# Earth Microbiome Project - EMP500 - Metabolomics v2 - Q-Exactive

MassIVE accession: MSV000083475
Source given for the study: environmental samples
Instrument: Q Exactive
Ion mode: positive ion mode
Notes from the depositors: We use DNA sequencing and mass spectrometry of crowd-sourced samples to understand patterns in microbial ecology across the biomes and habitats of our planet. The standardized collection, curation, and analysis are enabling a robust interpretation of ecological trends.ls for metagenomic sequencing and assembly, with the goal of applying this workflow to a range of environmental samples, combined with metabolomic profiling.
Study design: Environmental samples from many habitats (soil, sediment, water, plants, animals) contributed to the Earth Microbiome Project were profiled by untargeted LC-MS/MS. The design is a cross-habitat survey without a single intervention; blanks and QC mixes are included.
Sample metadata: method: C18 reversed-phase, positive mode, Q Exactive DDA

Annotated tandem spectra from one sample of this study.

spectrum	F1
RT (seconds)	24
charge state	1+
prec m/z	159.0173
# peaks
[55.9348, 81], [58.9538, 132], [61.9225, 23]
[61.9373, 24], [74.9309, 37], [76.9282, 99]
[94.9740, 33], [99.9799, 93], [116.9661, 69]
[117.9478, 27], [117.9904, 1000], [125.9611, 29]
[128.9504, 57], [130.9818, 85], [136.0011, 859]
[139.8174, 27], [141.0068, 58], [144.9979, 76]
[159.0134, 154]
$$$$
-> Unknown.

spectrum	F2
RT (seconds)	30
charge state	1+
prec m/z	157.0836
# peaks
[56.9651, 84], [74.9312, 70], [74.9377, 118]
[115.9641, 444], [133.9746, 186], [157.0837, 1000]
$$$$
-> Unassigned.

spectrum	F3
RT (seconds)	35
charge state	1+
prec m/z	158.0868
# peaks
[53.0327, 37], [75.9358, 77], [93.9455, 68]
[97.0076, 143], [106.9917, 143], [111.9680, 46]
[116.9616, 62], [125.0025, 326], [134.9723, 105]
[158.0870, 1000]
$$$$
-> Unassigned.
